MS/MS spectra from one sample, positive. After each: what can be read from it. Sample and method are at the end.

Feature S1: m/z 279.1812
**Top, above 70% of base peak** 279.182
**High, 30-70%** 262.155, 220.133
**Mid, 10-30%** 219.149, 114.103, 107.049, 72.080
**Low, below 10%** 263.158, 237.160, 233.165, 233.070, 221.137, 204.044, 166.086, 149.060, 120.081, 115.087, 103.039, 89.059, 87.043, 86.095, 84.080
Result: Likely formula C14H22N4O2 ([M+H]+, ion C14H23N4O2+). Eluted at 1.5 min.
Assigned peaks: 279.182 precursor | 262.155 C14H20N3O2+ (NH3 lost) | 237.160 C13H21N2O2+ (CH2N2 lost) | 220.133 C13H18NO2+ (CH5N3 lost) | 219.149 C13H19N2O+ (CH4N2O lost) | 166.086 C9H12NO2+ | 149.060 C9H9O2+ | 120.081 C8H10N+ | 115.087 C5H11N2O+ | 114.103 C5H12N3+ | 107.049 C7H7O+ | 72.080 C4H10N+
Possible structures for C14H22N4O2 [M+H]+ (probability): 22% N=C(N)NCCCCNC(=O)CCc1ccc(O)cc1 (in silico) | 78% something else

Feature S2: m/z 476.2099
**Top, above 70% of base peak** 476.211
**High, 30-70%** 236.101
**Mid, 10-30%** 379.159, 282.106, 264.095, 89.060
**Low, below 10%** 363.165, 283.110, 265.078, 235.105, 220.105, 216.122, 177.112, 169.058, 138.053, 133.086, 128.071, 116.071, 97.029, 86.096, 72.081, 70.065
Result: Likely formula C20H31N5O7 ([M+Na]+, ion C20H31N5NaO7+). Class: Polypeptides. Eluted at 1.4 min.
Assigned peaks: 476.211 precursor | 379.159 C15H24N4NaO6+ (C5H7NO lost) | 265.078 C7H13N4O7+ | 264.095 C10H15N3NaO4+ | 236.101 C9H15N3NaO3+ | 235.105 C10H16N2NaO3+ | 220.105 C6H14N5O4+ | 138.053 C5H9NNaO2+ | 97.029 C5H5O2+ | 89.060 C4H9O2+ | 86.096 C5H12N+ | 70.065 C4H8N+
Possible structures for C20H31N5O7 [M+Na]+ (probability): 11% NC(=O)CCC(NC(=O)C1CC(O)CN1)C(=O)N1CCCC1C(=O)N1CCCC1C(=O)O (in silico) | 6% CC(=O)NC(C)C(=O)NC(CCC(N)=O)C(=O)N1CCCC1C(=O)N1CCCC1C(=O)O (in silico) | 83% something else

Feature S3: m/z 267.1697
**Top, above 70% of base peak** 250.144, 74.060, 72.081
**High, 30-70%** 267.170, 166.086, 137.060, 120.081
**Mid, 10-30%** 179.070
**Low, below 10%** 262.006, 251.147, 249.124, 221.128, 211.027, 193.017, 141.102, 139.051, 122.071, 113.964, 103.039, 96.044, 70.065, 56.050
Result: Composition C14H23N2O3+; not identified further. Class: Phenols. Eluted at 0.8 min.
Assigned peaks: 267.170 precursor | 250.144 C14H20NO3+ (NH3 lost) | 221.128 C12H17N2O2+ (C2H6O lost) | 179.070 C10H11O3+ (C4H12N2 lost) | 166.086 C9H12NO2+ | 141.102 C7H13N2O+ | 137.060 C8H9O2+ | 120.081 C8H10N+ | 103.039 C4H7O3+ | 96.044 C5H6NO+ | 74.060 C3H8NO+ | 72.081 C4H10N+ | 70.065 C4H8N+ | 56.050 C3H6N+

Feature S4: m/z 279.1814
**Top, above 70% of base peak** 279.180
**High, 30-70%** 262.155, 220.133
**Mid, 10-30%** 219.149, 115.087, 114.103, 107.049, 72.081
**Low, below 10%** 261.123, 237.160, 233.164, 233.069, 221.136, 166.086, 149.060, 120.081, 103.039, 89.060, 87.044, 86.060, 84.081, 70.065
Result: Likely formula C14H22N4O2 ([M+H]+, ion C14H23N4O2+). Eluted at 1.0 min.
Assigned peaks: 279.180 precursor | 262.155 C14H20N3O2+ (NH3 lost) | 237.160 C13H21N2O2+ (CH2N2 lost) | 220.133 C13H18NO2+ (CH5N3 lost) | 219.149 C13H19N2O+ (CH4N2O lost) | 166.086 C9H12NO2+ | 149.060 C9H9O2+ | 120.081 C8H10N+ | 115.087 C5H11N2O+ | 114.103 C5H12N3+ | 107.049 C7H7O+ | 87.044 C4H7O2+ | 86.060 C4H8NO+ | 84.081 C5H10N+ | 72.081 C4H10N+ | 70.065 C4H8N+
Possible structures for C14H22N4O2 [M+H]+ (probability): 22% N=C(N)NCCCCNC(=O)CCc1ccc(O)cc1 (in silico) | 78% something else

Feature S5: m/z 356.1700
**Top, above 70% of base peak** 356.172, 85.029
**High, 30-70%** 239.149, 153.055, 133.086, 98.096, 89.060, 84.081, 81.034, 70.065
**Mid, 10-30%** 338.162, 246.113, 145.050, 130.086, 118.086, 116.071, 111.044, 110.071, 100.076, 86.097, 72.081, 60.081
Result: Tentative composition C17H26NO7+. Eluted at 0.6 min.
Assigned peaks: 356.172 precursor | 246.113 C14H16NO3+ | 153.055 C8H9O3+ | 145.050 C6H9O4+ | 130.086 C6H12NO2+ | 118.086 C5H12NO2+ | 116.071 C5H10NO2+ | 111.044 C6H7O2+ | 100.076 C5H10NO+ | 98.096 C6H12N+ | 89.060 C4H9O2+ | 86.097 C5H12N+ | 85.029 C4H5O2+ | 84.081 C5H10N+ | 81.034 C5H5O+ | 72.081 C4H10N+ | 70.065 C4H8N+ | 60.081 C3H10N+

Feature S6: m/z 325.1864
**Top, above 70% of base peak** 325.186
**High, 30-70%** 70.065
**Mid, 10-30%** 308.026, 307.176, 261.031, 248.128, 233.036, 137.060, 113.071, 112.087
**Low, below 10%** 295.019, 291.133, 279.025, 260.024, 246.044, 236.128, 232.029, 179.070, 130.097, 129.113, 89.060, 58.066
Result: Composition C15H25N4O4+; not identified further. Class: Phenols. Eluted at 1.4 min.
Assigned peaks: 325.186 precursor | 307.176 C15H23N4O3+ (H2O lost) | 248.128 C14H18NO3+ (CH7N3O lost) | 236.128 C13H18NO3+ (C2H7N3O lost) | 179.070 C10H11O3+ | 137.060 C8H9O2+ | 130.097 C5H12N3O+ | 129.113 C5H13N4+ | 113.071 C5H9N2O+ | 112.087 C5H10N3+ | 70.065 C4H8N+ | 58.066 C3H8N+
Possible structures for C15H24N4O4 [M+H]+ (probability): 13% COc1cc(CCC(=O)NCCC(O)CNC(=N)N)ccc1O (in silico) | 87% something else

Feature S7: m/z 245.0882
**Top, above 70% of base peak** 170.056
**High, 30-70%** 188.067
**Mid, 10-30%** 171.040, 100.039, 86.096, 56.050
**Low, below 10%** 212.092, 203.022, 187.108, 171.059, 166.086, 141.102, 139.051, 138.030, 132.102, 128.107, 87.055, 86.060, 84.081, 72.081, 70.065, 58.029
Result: Likely formula C8H12N4O5 ([M+H]+, ion C8H13N4O5+). Class: Carboxylic acids and derivatives. Eluted at 0.6 min.
Assigned peaks: 188.067 C6H10N3O4+ (C2H3NO lost) | 171.040 C6H7N2O4+ (C2H6N2O lost) | 170.056 C6H8N3O3+ (C2H5NO2 lost) | 100.039 C4H6NO2+ | 86.096 C5H12N+ | 84.081 C5H10N+ | 56.050 C3H6N+

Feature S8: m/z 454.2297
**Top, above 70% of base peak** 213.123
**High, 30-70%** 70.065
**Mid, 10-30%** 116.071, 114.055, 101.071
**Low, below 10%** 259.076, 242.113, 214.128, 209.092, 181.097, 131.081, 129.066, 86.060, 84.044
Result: Composition C20H32N5O7+; not identified further. Class: Polypeptides. Eluted at 1.3 min.
Assigned peaks: 242.113 C10H16N3O4+ | 213.123 C10H17N2O3+ | 116.071 C5H10NO2+ | 114.055 C5H8NO2+ | 101.071 C4H9N2O+ | 86.060 C4H8NO+ | 84.044 C4H6NO+ | 70.065 C4H8N+

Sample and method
Sample origin: Homo sapiens
MS platform: Q Exactive
Study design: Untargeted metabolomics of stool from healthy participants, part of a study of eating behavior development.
Clinical group: healthy
Method: C18 RP-UHPLC, Q Exactive, positive mode
Material: stool
Extract: ethanol-water (9:1)
Study: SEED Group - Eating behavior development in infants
